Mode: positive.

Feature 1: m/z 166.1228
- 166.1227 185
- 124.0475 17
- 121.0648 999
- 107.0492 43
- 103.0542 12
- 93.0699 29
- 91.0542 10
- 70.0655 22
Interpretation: The ion is C10H16NO+. Estimated probability 1.00. RT 0.4 min.

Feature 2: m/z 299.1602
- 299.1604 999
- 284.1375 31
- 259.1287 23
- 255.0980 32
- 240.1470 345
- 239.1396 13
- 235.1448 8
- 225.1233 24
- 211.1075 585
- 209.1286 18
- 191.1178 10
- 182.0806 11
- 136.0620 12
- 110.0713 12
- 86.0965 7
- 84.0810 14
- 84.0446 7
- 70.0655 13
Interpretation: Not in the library, but it fragments like a known compound (CCC=NC1=C(OC)C(=NCC(=O)O)CC(O)(CO)C1) offset by +14.0157 = +CH2. Likely C14H22N2O5, observed as [M+H]+. The formula is firmer than the structure. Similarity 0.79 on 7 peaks. RT 0.5 min.

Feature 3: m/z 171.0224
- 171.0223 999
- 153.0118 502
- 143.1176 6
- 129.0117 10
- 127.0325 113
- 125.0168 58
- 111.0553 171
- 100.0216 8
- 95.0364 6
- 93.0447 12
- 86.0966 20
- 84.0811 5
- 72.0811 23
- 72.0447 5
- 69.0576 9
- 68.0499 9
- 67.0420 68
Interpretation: Ion C6H7N2O2S+, likely [M+H]+ of C6H6N2O2S; structure open. Estimated probability 0.83. RT 0.5 min.
Possible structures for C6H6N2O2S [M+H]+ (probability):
- 0.30 O=C(O)C=Cc1c[nH]c(=S)[nH]1
- 0.07 3-(1-sulfanylimidazol-4-yl)prop-2-enoic acid, O=C(O)C=Cc1cn(S)cn1
- 0.63 not listed

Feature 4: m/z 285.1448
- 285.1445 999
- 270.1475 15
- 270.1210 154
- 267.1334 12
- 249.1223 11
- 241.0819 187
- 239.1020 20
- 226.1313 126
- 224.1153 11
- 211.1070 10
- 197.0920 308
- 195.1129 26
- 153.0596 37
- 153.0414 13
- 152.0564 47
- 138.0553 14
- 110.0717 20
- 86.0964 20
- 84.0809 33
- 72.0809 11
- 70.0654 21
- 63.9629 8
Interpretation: C13H20N2O5, seen as [M+H]+. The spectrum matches Palythene, CC=CNC1=C(OC)C(=NCC(=O)O)CC(O)(CO)C1 (MSI level 2). The isomer CCC=NC1=C(OC)C(=NCC(=O)O)CC(O)(CO)C1 fits about as well. (Organic acids and derivatives / Carboxylic acids and derivatives). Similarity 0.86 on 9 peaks. RT 0.5 min.

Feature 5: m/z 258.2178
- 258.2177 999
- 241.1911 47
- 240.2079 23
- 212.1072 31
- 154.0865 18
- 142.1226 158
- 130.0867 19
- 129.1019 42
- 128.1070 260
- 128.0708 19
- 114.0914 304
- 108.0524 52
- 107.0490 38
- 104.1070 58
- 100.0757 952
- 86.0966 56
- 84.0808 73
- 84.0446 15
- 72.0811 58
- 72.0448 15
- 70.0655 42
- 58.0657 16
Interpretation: Ion C13H28N3O2+, likely [M+H]+ of C13H27N3O2; structure open. Estimated probability 0.85. RT 0.5 min.
Possible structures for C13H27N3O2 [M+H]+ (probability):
- 0.12 CCCC(=O)NCCCCNCCCNC(C)=O (in silico)
- 0.07 CCCC(=O)NCCCNCCCCNC(C)=O (in silico)
- 0.81 not listed

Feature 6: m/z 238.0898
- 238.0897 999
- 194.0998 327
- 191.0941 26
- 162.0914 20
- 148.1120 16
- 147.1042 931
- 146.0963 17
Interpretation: Formula only (level 4): C12H15NO2S, [M+H]+. RT 0.5 min.

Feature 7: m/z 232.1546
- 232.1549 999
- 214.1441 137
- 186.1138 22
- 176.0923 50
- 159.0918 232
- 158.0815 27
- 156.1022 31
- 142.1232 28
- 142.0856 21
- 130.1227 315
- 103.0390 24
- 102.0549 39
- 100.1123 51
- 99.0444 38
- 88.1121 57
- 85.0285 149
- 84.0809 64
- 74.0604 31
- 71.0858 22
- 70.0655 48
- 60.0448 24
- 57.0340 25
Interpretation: The ion is C11H22NO4+. Estimated probability 0.97. RT 0.6 min.
Possible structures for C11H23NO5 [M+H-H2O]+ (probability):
- 0.45 3,4,5,6-tetrahydroxy-2-(pentylamino)hexanal, CCCCCNC(C=O)C(O)C(O)C(O)CO
- 0.06 CC(C)CCNC(C=O)C(O)C(O)C(O)CO (in silico)
- 0.05 CCCC(C)NC(C=O)C(O)C(O)C(O)CO
- 0.44 not listed

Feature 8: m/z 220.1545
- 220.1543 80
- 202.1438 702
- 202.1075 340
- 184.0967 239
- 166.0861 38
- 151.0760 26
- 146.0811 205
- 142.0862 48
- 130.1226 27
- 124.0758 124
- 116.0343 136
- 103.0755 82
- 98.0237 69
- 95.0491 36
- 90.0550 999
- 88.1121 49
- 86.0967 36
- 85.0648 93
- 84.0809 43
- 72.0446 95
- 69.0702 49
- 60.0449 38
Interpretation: Ion C10H22NO4+, likely [M+H]+ of C10H21NO4; structure open. Estimated probability 0.96. RT 0.6 min.

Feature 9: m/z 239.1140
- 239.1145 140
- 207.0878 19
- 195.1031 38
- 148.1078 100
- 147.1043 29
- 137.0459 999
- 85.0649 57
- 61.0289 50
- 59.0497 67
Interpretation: Ion C10H15N4O3+, likely [M+H]+ of C10H14N4O3; structure open. Class: Imidazopyrimidines. Estimated probability 0.97. RT 0.6 min.
Possible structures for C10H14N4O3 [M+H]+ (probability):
- 0.12 9-[4-hydroxy-3-(hydroxymethyl)butyl]-1H-purin-6-one, O=c1[nH]cnc2c1ncn2CCC(CO)CO
- 0.05 9-(4-hydroxy-3-methoxybutyl)-1H-purin-6-one, COC(CO)CCn1cnc2c(=O)[nH]cnc21
- 0.83 not listed

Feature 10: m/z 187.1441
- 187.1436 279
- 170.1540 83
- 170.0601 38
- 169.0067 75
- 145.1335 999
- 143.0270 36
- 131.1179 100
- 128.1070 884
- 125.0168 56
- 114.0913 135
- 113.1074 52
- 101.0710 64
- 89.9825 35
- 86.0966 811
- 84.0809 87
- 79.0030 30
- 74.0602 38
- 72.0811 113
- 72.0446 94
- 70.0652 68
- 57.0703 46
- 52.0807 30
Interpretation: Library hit: N-(5-acetamidopentyl)acetamide; C9H18N2O2; [M+H]+; CC(=O)NCCCCCNC(C)=O. Compound class: Organic acids and derivatives / Carboxylic acids and derivatives. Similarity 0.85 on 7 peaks. RT 0.6 min.

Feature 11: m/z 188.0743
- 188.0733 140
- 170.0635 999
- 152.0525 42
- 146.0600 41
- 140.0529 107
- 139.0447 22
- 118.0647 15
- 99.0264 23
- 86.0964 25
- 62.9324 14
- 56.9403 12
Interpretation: Ion C8H14NO2S+, likely [M+H]+ of C8H13NO2S; structure open. Class: Azoles. Estimated probability 0.99. RT 0.7 min.

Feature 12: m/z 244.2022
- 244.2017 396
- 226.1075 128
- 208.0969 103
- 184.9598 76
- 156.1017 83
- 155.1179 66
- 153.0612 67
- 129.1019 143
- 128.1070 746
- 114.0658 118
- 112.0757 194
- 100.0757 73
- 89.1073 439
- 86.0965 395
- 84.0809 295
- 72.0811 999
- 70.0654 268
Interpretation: Ion C12H26N3O2+, likely [M+H]+ of C12H25N3O2; structure open. Class: Carboxylic acids and derivatives. Estimated probability 0.96. RT 0.7 min.
Possible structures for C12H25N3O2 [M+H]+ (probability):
- 0.12 CC(=O)NC(CC(C)C)C(=O)NCCCCN (in silico)
- 0.06 CCC(C)C(NC(C)=O)C(=O)NCCCCN (in silico)
- 0.82 not listed

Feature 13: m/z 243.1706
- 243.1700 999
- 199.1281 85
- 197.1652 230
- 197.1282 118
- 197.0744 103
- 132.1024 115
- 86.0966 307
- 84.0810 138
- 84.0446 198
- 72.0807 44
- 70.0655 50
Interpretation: Ion C12H23N2O3+, likely [M+H]+ of C12H22N2O3; structure open. Class: Carboxylic acids and derivatives. Estimated probability 0.86. RT 0.7 min.

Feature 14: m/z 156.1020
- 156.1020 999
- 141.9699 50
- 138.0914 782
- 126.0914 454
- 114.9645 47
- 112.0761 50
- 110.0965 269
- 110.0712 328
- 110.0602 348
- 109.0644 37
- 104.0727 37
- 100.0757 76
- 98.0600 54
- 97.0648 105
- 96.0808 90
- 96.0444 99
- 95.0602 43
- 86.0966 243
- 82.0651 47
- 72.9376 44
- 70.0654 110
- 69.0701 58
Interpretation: Ion C8H14NO2+, likely [M+H]+ of C8H13NO2; structure open. Estimated probability 0.74. RT 0.7 min.

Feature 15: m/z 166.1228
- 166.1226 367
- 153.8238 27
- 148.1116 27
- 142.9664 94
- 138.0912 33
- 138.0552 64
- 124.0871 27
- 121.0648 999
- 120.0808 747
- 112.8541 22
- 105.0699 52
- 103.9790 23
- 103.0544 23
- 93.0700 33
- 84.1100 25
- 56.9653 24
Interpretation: The ion is C10H16NO+. Estimated probability 1.00. RT 0.8 min.

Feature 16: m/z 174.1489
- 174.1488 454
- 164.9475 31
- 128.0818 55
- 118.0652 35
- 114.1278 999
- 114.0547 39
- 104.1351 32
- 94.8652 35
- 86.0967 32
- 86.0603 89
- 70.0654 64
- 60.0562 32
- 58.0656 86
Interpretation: Ion C9H20NO2+, likely [M+H]+ of C9H19NO2; structure open. Estimated probability 0.93. RT 0.8 min.
Possible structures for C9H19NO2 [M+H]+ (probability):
- 0.13 Imagabalin, CCCC(C)CC(N)CC(=O)O
- 0.03 3-(3-methylbutylamino)butanoic acid, CC(C)CCNC(C)CC(=O)O
- 0.84 not listed

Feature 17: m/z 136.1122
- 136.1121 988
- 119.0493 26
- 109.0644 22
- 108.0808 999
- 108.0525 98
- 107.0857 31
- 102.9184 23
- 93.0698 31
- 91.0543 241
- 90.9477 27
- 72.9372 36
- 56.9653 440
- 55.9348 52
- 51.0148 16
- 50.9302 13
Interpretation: The ion is C9H14N+. Estimated probability 0.99. RT 0.9 min.

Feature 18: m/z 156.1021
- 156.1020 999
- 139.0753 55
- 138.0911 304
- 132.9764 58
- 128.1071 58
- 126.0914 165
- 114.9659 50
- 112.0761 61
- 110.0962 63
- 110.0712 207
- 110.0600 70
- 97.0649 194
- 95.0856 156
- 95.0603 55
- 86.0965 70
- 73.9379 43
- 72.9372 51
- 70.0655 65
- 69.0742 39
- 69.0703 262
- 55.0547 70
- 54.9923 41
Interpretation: The ion is C8H14NO2+. Estimated probability 1.00. RT 1.1 min.

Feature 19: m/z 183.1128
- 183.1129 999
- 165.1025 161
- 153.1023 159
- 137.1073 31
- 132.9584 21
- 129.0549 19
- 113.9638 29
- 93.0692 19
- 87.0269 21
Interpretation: Ion C9H15N2O2+, likely [M+H]+ of C9H14N2O2; structure open. Estimated probability 0.96. RT 1.1 min.

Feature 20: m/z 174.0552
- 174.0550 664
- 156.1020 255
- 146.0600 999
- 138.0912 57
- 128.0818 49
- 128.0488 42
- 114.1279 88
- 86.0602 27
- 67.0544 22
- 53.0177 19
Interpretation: Ion C10H8NO2+, likely [M+H]+ of C10H7NO2; structure open. Estimated probability 0.95. RT 1.2 min.
Possible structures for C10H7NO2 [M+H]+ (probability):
- 0.47 2-quinolinecarboxylic acid, O=C(O)c1ccc2ccccc2n1
- 0.53 not listed

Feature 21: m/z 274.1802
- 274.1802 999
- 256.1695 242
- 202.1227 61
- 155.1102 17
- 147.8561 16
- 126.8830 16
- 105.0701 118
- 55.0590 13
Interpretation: The ion is C17H24NO2+. Estimated probability 0.97. RT 1.2 min.

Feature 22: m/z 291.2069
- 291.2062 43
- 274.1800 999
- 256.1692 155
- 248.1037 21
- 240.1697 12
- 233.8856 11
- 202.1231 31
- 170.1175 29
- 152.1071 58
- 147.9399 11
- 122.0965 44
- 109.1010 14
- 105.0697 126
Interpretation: Best ion formula, uncertain: C17H27N2O2+. Another ion of the same compound would help confirm this. Estimated probability 0.62. RT 1.2 min.

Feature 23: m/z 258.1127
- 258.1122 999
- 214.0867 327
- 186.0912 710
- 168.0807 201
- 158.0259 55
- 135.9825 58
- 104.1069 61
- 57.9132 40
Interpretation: Ion C15H16NO3+, likely [M+H]+ of C15H15NO3; structure open. Class: Pyridines and derivatives. Estimated probability 0.89. RT 1.3 min.
Possible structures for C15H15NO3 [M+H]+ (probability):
- 0.13 O=C(OCCO)c1ccc(Cc2ccccc2)cn1 (in silico)
- 0.87 not listed

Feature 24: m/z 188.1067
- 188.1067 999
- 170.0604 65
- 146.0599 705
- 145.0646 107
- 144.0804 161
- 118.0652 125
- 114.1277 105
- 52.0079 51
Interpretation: The ion is C12H14NO+. Estimated probability 0.99. RT 1.6 min.

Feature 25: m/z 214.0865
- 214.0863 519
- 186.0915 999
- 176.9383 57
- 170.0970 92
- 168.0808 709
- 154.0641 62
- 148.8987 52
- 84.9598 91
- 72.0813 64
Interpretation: Ion C13H12NO2+, likely [M+H]+ of C13H11NO2; structure open. Class: Pyridines and derivatives. Estimated probability 0.91. RT 1.9 min.
Possible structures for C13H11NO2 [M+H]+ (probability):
- 0.12 5-benzylpyridine-2-carboxylic acid, O=C(O)c1ccc(Cc2ccccc2)cn1
- 0.88 not listed

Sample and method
Source given for the study: environmental samples
MS platform: Q Exactive
Preparation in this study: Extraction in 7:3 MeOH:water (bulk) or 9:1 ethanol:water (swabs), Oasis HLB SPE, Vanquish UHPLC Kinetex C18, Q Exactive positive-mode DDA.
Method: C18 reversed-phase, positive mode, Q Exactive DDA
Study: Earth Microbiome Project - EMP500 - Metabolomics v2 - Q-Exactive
